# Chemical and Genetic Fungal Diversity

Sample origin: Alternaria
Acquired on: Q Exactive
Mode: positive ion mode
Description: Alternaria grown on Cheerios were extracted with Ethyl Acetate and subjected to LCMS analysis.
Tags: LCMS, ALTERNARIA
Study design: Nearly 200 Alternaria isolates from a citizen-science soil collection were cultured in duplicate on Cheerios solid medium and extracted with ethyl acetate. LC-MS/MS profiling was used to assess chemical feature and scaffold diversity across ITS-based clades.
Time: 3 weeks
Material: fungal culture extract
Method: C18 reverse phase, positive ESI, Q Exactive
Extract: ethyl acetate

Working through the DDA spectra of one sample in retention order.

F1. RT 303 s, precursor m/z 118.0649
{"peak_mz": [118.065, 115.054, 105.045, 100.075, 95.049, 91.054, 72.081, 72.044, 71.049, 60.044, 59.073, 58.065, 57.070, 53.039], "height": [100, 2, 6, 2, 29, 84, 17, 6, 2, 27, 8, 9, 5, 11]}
Ion formula C8H8N+; adduct and structure open. Estimated probability 1.00.
Peaks: 53.039 C4H5+ loss of C4H3N | 91.054 C7H7+ loss of HCN | 118.065 C8H8N+ (precursor)

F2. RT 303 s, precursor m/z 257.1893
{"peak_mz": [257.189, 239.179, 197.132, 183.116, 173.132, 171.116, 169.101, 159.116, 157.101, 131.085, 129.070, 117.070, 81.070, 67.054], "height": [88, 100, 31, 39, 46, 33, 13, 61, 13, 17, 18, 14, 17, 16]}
Ion formula C18H25O+; adduct and structure open. Estimated probability 1.00.
Peaks: 67.054 C5H7+ | 81.070 C6H9+ | 117.070 C9H9+ | 129.070 C10H9+ | 131.085 C10H11+ | 157.101 C12H13+ | 159.116 C12H15+ loss of C6H10O | 169.101 C13H13+ loss of C5H12O | 171.116 C13H15+ loss of C5H10O | 173.132 C13H17+ loss of C5H8O | 183.116 C14H15+ loss of C4H10O | 197.132 C15H17+ loss of C3H8O | 239.179 C18H23+ loss of H2O | 257.189 C18H25O+ (precursor)

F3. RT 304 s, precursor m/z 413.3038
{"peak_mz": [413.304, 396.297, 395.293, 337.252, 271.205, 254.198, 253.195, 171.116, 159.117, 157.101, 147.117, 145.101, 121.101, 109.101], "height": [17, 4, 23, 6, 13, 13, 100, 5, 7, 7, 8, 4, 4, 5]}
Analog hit: diosgenin | CC1CCC2(OC1)OC1CC3C4CC=C5CC(O)CCC5(C)C4CCC3(C)C1C2C | [M+H-H2O]+ | delta +15.9949 | +O. Ion formula C27H41O3+. Treat the relationship as a lead only.
Peaks: 109.101 C8H13+ | 145.101 C11H13+ | 147.117 C11H15+ | 157.101 C12H13+ | 159.117 C12H15+ | 171.116 C13H15+ | 253.195 C19H25+ | 271.205 C19H27O+ | 395.293 C27H39O2+ loss of H2O | 413.304 C27H41O3+ (precursor)

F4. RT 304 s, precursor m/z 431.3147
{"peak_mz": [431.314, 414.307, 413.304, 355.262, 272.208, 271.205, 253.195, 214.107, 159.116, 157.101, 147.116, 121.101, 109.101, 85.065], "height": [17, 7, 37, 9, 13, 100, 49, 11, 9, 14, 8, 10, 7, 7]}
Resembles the [M+H]+ spectrum of diosgenin (CC1CCC2(OC1)OC1CC3C4CC=C5CC(O)CCC5(C)C4CCC3(C)C1C2C, m/z 415.3207); the precursor differs by +O. Ion C27H43O4+, neutral C27H42O4. The formula is firmer than the structure.
Peaks: 109.101 C8H13+ | 147.116 C11H15+ | 157.101 C12H13+ | 159.116 C12H15+ | 253.195 C19H25+ | 271.205 C19H27O+ | 431.314 C27H43O4+ (precursor)

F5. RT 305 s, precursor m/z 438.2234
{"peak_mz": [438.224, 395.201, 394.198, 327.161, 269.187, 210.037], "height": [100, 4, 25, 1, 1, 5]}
C24H33NNaO5+; most likely C24H33NO5 as [M+Na]+. No structure assigned. Estimated probability 0.96.
Peaks: 210.037 C7H9NNaO5+ | 394.198 C22H29NNaO4+ loss of C2H4O | 438.224 C24H33NNaO5+ (precursor)

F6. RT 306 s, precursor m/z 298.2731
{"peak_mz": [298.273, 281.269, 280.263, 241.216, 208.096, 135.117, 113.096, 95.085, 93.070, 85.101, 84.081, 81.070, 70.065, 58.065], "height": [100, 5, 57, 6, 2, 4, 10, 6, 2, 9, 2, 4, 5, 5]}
Ion formula C18H36NO2+; adduct and structure open. Estimated probability 0.99.
Peaks: 58.065 C3H8N+ | 70.065 C4H8N+ | 81.070 C6H9+ | 84.081 C5H10N+ | 85.101 C6H13+ | 95.085 C7H11+ | 113.096 C7H13O+ | 135.117 C10H15+ | 241.216 C15H29O2+ loss of C3H7N | 280.263 C18H34NO+ loss of H2O | 298.273 C18H36NO2+ (precursor)

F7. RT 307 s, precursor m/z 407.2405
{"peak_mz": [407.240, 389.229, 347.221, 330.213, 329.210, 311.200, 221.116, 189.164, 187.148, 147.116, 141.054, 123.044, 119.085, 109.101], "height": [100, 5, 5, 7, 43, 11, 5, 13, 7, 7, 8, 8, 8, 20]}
C23H35O6+; most likely C23H34O6 as [M+H]+. No structure assigned. Likely class: Prenol lipids. Estimated probability 0.93.
Peaks: 109.101 C8H13+ | 119.085 C9H11+ | 123.044 C7H7O2+ | 141.054 C7H9O3+ | 147.116 C11H15+ | 187.148 C14H19+ | 189.164 C14H21+ | 221.116 C13H17O3+ | 311.200 C21H27O2+ loss of C2H8O4 | 329.210 C21H29O3+ loss of C2H6O3 | 347.221 C21H31O4+ loss of C2H4O2 | 407.240 C23H35O6+ (precursor)

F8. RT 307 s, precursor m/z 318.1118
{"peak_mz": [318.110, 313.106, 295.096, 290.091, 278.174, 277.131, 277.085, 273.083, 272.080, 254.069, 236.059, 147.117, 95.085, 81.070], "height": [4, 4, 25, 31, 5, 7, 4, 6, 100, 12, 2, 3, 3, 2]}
No confident match or formula.

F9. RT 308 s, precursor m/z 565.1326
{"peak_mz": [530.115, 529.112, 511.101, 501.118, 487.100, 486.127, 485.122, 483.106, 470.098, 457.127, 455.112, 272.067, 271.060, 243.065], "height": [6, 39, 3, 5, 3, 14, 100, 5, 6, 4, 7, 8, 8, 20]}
C29H25O12+; most likely C29H24O12 as [M+H]+. No structure assigned. Estimated probability 0.99.
Peaks: 243.065 C14H11O4+ | 271.060 C15H11O5+ | 455.112 C27H19O7+ | 483.106 C28H19O8+ loss of CH6O4 | 485.122 C28H21O8+ loss of CH4O4 | 501.118 C28H21O9+ loss of CH2O2 + H2O | 529.112 C29H21O10+ loss of 2 H2O
Chance of each structure for C29H24O12 [M+H]+: COc1cc(O)c(C(=O)O)c(-c2c(C)cc(O)c(O)c2-c2c(O)c(O)cc(C)c2-c2cc(O)cc(O)c2C(=O)O)c1 (in silico): 0.13 | not listed: 0.87

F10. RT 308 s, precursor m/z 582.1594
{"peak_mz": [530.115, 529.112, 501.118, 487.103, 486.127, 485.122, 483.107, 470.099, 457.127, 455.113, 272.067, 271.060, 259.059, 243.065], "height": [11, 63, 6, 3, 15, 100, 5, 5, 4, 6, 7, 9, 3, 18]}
C29H28NO12+; most likely C29H24O12 as [M+NH4]+. No structure assigned. Estimated probability 0.98.
Peaks: 243.065 C14H11O4+ | 271.060 C15H11O5+ | 455.113 C27H19O7+ | 483.107 C28H19O8+ loss of CH9NO4 | 485.122 C28H21O8+ loss of CH7NO4 | 501.118 C28H21O9+ loss of CH7NO3 | 529.112 C29H21O10+ loss of 2 H2O + NH3

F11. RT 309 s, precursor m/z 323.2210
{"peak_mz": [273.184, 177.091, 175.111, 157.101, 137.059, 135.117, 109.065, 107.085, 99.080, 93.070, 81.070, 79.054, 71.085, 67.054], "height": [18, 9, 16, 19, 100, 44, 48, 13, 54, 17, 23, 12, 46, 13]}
Ion formula C19H31O4+; adduct and structure open. Estimated probability 0.99.
Peaks: 67.054 C5H7+ | 71.085 C5H11+ | 79.054 C6H7+ | 81.070 C6H9+ | 93.070 C7H9+ | 99.080 C6H11O+ | 107.085 C8H11+ | 109.065 C7H9O+ | 135.117 C10H15+ | 137.059 C8H9O2+ | 157.101 C12H13+ | 175.111 C12H15O+ | 177.091 C11H13O2+ | 273.184 C18H25O2+ loss of CH6O2

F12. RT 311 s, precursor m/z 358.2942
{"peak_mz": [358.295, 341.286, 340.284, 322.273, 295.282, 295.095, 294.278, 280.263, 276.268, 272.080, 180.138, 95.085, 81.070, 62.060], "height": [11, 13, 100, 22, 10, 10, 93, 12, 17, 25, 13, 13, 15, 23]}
Ion formula C20H40NO4+; adduct and structure open. Estimated probability 0.97.
Peaks: 62.060 C2H8NO+ | 81.070 C6H9+ | 95.085 C7H11+ | 180.138 C11H18NO+ | 276.268 C19H34N+ loss of CH6O4 | 280.263 C18H34NO+ loss of C2H6O3 | 294.278 C19H36NO+ loss of CH2O2 + H2O | 322.273 C20H36NO2+ loss of 2 H2O | 340.284 C20H38NO3+ loss of H2O | 358.295 C20H40NO4+ (precursor)

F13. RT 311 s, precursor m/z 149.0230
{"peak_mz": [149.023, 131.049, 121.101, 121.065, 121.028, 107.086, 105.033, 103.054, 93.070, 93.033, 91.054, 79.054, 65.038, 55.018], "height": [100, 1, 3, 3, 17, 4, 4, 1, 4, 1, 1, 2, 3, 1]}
Ion formula C8H5O3+; adduct and structure open. May be an in-source fragment. Estimated probability 1.00.
Peaks: 65.038 C5H5+ loss of C3O3 | 93.033 C6H5O+ loss of C2O2 | 105.033 C7H5O+ loss of CO2 | 121.028 C7H5O2+ loss of CO | 149.023 C8H5O3+ (precursor)

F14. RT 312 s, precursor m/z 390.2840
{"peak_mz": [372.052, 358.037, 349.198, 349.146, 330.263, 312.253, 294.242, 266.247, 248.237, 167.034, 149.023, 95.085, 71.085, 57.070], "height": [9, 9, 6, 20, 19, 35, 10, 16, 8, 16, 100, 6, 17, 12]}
C20H40NO6+; most likely C20H39NO6 as [M+H]+. No structure assigned. Estimated probability 0.95.
Peaks: 57.070 C4H9+ | 71.085 C5H11+ | 95.085 C7H11+ | 149.023 C8H5O3+ | 167.034 C8H7O4+ | 248.237 C17H30N+ | 266.247 C17H32NO+ | 294.242 C18H32NO2+ loss of C2H8O4 | 312.253 C18H34NO3+ loss of C2H6O3 | 330.263 C18H36NO4+ loss of C2H4O2

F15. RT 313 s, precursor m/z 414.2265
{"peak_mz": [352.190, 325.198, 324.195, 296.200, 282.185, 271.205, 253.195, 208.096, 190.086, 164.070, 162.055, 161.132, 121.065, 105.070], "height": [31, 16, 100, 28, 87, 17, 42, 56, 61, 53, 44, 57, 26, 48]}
Ion formula C24H32NO5+; adduct and structure open. Estimated probability 0.95.
Peaks: 105.070 C8H9+ | 121.065 C8H9O+ | 161.132 C12H17+ | 162.055 C9H8NO2+ | 164.070 C9H10NO2+ | 190.086 C11H12NO2+ | 208.096 C11H14NO3+ | 253.195 C19H25+ | 271.205 C19H27O+ | 282.185 C19H24NO+ | 296.200 C20H26NO+ | 324.195 C21H26NO2+ loss of C3H6O3 | 352.190 C22H26NO3+ loss of C2H6O2

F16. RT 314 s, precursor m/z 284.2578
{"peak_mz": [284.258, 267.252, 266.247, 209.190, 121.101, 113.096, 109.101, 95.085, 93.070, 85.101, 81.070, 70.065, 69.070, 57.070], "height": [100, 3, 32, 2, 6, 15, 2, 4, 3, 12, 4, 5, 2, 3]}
Ion formula C17H34NO2+; adduct and structure open. Estimated probability 0.99.
Peaks: 57.070 C4H9+ | 69.070 C5H9+ | 70.065 C4H8N+ | 81.070 C6H9+ | 85.101 C6H13+ | 93.070 C7H9+ | 95.085 C7H11+ | 109.101 C8H13+ | 113.096 C7H13O+ | 209.190 C14H25O+ loss of C3H9NO | 266.247 C17H32NO+ loss of H2O | 284.258 C17H34NO2+ (precursor)

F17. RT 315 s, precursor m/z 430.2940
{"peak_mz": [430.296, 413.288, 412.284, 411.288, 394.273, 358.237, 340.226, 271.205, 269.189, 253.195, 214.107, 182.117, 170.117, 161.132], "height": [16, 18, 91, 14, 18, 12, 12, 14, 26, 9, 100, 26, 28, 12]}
C26H39NO4, [M+H]+: C1(C)CC(C)CC2C=CC(C3(C)OC3C)C(C(=O)c3c(O)c(C(C)CC)n(C)c3O)C12 or an isomer (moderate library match).
Peaks: 161.132 C12H17+ | 170.117 C9H16NO2+ | 182.117 C10H16NO2+ | 214.107 C10H16NO4+ | 340.226 C22H30NO2+ loss of C4H10O2 | 358.237 C22H32NO3+ loss of C4H8O | 394.273 C26H36NO2+ loss of 2 H2O | 412.284 C26H38NO3+ loss of H2O | 430.296 C26H40NO4+ (precursor)

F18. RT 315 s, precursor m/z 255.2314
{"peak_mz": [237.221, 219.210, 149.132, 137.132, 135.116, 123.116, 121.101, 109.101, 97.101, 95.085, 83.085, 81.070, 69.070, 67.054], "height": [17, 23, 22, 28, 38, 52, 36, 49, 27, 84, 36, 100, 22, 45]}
Ion formula C16H31O2+; adduct and structure open. Estimated probability 1.00.
Peaks: 67.054 C5H7+ | 69.070 C5H9+ | 81.070 C6H9+ | 83.085 C6H11+ | 95.085 C7H11+ | 97.101 C7H13+ | 109.101 C8H13+ | 123.116 C9H15+ | 135.116 C10H15+ | 137.132 C10H17+ | 219.210 C16H27+ loss of 2 H2O | 237.221 C16H29O+ loss of H2O

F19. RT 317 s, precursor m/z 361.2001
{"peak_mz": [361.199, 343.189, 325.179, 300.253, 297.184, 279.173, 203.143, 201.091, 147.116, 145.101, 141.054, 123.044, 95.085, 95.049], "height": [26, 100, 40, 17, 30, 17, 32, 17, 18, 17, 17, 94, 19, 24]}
Ion formula C21H29O5+; adduct and structure open. Likely class: Prenol lipids. Estimated probability 1.00.
Peaks: 95.049 C6H7O+ | 95.085 C7H11+ | 123.044 C7H7O2+ | 141.054 C7H9O3+ | 145.101 C11H13+ | 147.116 C11H15+ | 201.091 C13H13O2+ | 203.143 C14H19O+ | 279.173 C20H23O+ loss of CH6O4 | 297.184 C20H25O2+ loss of CH2O2 + H2O | 325.179 C21H25O3+ loss of 2 H2O | 343.189 C21H27O4+ loss of H2O | 361.199 C21H29O5+ (precursor)

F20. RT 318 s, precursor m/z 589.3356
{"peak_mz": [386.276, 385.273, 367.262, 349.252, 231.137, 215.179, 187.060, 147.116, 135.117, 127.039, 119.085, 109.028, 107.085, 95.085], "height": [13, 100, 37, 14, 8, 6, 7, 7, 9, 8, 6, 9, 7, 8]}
C33H49O9+; most likely C33H48O9 as [M+H]+. No structure assigned. Estimated probability 0.91.
Peaks: 95.085 C7H11+ | 107.085 C8H11+ | 109.028 C6H5O2+ | 119.085 C9H11+ | 127.039 C6H7O3+ | 135.117 C10H15+ | 147.116 C11H15+ | 187.060 C8H11O5+ | 215.179 C16H23+ | 231.137 C15H19O2+ | 349.252 C25H33O+ | 367.262 C25H35O2+ | 385.273 C25H37O3+

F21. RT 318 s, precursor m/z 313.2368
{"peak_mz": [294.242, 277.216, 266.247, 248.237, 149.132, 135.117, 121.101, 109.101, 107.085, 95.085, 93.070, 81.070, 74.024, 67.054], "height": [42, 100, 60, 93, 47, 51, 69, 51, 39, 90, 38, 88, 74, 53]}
Ion formula C18H33O4+; adduct and structure open. Estimated probability 1.00.
Peaks: 67.054 C5H7+ | 81.070 C6H9+ | 93.070 C7H9+ | 95.085 C7H11+ | 107.085 C8H11+ | 109.101 C8H13+ | 135.117 C10H15+ | 149.132 C11H17+ | 277.216 C18H29O2+ loss of 2 H2O

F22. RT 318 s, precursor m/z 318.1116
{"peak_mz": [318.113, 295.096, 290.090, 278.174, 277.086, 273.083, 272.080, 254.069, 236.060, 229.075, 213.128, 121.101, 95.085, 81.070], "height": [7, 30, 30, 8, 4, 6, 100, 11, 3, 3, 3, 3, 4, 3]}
Not annotated.

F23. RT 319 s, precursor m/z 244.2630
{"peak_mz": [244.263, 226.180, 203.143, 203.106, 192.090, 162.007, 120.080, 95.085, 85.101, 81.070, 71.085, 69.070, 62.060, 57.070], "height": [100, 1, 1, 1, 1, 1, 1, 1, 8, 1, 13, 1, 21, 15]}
Ion formula C15H34NO+; adduct and structure open. Estimated probability 1.00.
Peaks: 57.070 C4H9+ | 62.060 C2H8NO+ | 69.070 C5H9+ | 71.085 C5H11+ | 85.101 C6H13+ | 244.263 C15H34NO+ (precursor)

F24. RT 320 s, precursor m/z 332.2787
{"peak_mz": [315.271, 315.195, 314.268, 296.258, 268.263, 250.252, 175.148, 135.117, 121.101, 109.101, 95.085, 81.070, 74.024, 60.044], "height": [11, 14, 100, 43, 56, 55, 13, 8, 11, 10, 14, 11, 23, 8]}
C18H38NO4+; most likely C18H37NO4 as [M+H]+. No structure assigned. Likely class: Fatty Acyls. Estimated probability 0.98.
Peaks: 60.044 C2H6NO+ | 74.024 C2H4NO2+ | 81.070 C6H9+ | 95.085 C7H11+ | 109.101 C8H13+ | 135.117 C10H15+ | 175.148 C13H19+ | 250.252 C17H32N+ loss of CH6O4 | 268.263 C17H34NO+ loss of CH2O2 + H2O | 296.258 C18H34NO2+ loss of 2 H2O | 314.268 C18H36NO3+ loss of H2O
Chance of each structure for C18H37NO4 [M+H]+: Simplifungin, CCCCCCC(O)CCCCCCCCC(O)C(N)C(=O)O: 0.10 | CCCCCCCCCCCCCC(O)CC(O)C(N)C(=O)O (in silico): 0.03 | not listed: 0.87

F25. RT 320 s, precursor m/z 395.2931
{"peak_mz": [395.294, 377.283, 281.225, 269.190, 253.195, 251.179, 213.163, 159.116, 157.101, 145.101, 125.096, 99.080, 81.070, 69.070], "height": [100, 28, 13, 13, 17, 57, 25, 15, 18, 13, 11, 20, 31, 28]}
Ion formula C27H39O2+; adduct and structure open. Estimated probability 1.00.
Peaks: 69.070 C5H9+ | 81.070 C6H9+ | 99.080 C6H11O+ | 125.096 C8H13O+ | 145.101 C11H13+ | 157.101 C12H13+ | 159.116 C12H15+ | 213.163 C16H21+ | 251.179 C19H23+ | 253.195 C19H25+ | 269.190 C19H25O+ | 281.225 C21H29+ | 377.283 C27H37O+ loss of H2O | 395.294 C27H39O2+ (precursor)

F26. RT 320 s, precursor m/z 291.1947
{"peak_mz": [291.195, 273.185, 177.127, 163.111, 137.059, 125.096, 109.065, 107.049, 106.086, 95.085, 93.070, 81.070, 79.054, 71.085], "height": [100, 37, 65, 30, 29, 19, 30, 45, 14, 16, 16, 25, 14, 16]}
Ion formula C18H27O3+; adduct and structure open. Estimated probability 1.00.
Peaks: 71.085 C5H11+ | 79.054 C6H7+ | 81.070 C6H9+ | 93.070 C7H9+ | 95.085 C7H11+ | 107.049 C7H7O+ | 109.065 C7H9O+ | 125.096 C8H13O+ | 137.059 C8H9O2+ | 163.111 C11H15O+ | 177.127 C12H17O+ | 273.185 C18H25O2+ loss of H2O | 291.195 C18H27O3+ (precursor)

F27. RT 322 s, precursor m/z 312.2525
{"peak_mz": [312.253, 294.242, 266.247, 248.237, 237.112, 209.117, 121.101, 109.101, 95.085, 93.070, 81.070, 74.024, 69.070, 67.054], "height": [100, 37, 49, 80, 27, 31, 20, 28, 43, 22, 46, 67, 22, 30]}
Ion formula C18H34NO3+; adduct and structure open. Estimated probability 1.00.
Peaks: 67.054 C5H7+ | 69.070 C5H9+ | 74.024 C2H4NO2+ | 81.070 C6H9+ | 93.070 C7H9+ | 95.085 C7H11+ | 109.101 C8H13+ | 248.237 C17H30N+ loss of CH2O2 + H2O | 266.247 C17H32NO+ loss of CH2O2 | 294.242 C18H32NO2+ loss of H2O | 312.253 C18H34NO3+ (precursor)

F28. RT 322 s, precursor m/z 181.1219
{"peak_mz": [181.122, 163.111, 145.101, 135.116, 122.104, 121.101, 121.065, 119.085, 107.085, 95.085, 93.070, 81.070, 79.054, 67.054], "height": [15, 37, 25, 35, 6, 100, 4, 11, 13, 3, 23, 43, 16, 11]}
C11H17O2+; most likely C11H16O2 as [M+H]+. No structure assigned. Estimated probability 0.89.
Peaks: 67.054 C5H7+ | 79.054 C6H7+ | 81.070 C6H9+ | 93.070 C7H9+ loss of C4H8O2 | 107.085 C8H11+ loss of C3H6O2 | 119.085 C9H11+ loss of C2H6O2 | 135.116 C10H15+ loss of CH2O2 | 145.101 C11H13+ loss of 2 H2O | 163.111 C11H15O+ loss of H2O | 181.122 C11H17O2+ (precursor)

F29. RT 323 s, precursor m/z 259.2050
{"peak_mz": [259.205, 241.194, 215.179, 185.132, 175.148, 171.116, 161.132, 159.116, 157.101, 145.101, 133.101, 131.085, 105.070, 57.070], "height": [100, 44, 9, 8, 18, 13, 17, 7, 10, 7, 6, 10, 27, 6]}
Ion formula C18H27O+; adduct and structure open. Likely class: Fatty Acyls. Estimated probability 1.00.
Peaks: 57.070 C4H9+ | 105.070 C8H9+ | 131.085 C10H11+ | 133.101 C10H13+ | 145.101 C11H13+ | 157.101 C12H13+ | 159.116 C12H15+ | 161.132 C12H17+ loss of C6H10O | 171.116 C13H15+ loss of C5H12O | 175.148 C13H19+ loss of C5H8O | 185.132 C14H17+ loss of C4H10O | 215.179 C16H23+ loss of C2H4O | 241.194 C18H25+ loss of H2O | 259.205 C18H27O+ (precursor)

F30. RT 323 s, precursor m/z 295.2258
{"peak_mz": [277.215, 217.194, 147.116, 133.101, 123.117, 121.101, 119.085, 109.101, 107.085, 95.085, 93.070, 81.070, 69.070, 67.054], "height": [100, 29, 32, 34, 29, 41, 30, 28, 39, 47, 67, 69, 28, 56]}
Ion formula C18H31O3+; adduct and structure open. Estimated probability 1.00.
Peaks: 67.054 C5H7+ | 69.070 C5H9+ | 81.070 C6H9+ | 93.070 C7H9+ | 95.085 C7H11+ | 107.085 C8H11+ | 109.101 C8H13+ | 119.085 C9H11+ | 123.117 C9H15+ | 133.101 C10H13+ | 147.116 C11H15+ | 217.194 C16H25+ loss of C2H6O3 | 277.215 C18H29O2+ loss of H2O

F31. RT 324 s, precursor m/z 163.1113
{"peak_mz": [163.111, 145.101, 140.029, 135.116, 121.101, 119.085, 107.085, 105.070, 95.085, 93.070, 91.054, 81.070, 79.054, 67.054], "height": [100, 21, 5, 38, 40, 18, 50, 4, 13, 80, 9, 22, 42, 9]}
Ion formula C11H15O+; adduct and structure open. Estimated probability 1.00.
Peaks: 67.054 C5H7+ loss of C6H8O | 79.054 C6H7+ loss of C5H8O | 81.070 C6H9+ loss of C5H6O | 91.054 C7H7+ loss of C4H8O | 93.070 C7H9+ loss of C4H6O | 95.085 C7H11+ loss of C4H4O | 105.070 C8H9+ loss of C3H6O | 107.085 C8H11+ loss of C3H4O | 119.085 C9H11+ loss of C2H4O | 135.116 C10H15+ loss of CO | 145.101 C11H13+ loss of H2O | 163.111 C11H15O+ (precursor)

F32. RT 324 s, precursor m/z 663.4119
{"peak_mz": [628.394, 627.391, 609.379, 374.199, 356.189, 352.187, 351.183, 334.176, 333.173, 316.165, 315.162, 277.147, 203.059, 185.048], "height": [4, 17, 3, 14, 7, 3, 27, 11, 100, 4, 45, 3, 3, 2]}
Unknown.

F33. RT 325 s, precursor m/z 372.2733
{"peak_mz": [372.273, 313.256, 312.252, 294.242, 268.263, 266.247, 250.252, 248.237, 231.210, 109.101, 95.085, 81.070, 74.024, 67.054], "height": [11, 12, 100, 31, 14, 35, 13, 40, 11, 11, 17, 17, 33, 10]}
Ion formula C20H38NO5+; adduct and structure open. Likely class: Carboxylic acids and derivatives. Estimated probability 0.99.
Peaks: 67.054 C5H7+ | 74.024 C2H4NO2+ | 81.070 C6H9+ | 95.085 C7H11+ | 109.101 C8H13+ | 231.210 C17H27+ | 248.237 C17H30N+ | 250.252 C17H32N+ | 266.247 C17H32NO+ | 268.263 C17H34NO+ | 294.242 C18H32NO2+ loss of C2H6O3 | 312.252 C18H34NO3+ loss of C2H4O2 | 372.273 C20H38NO5+ (precursor)
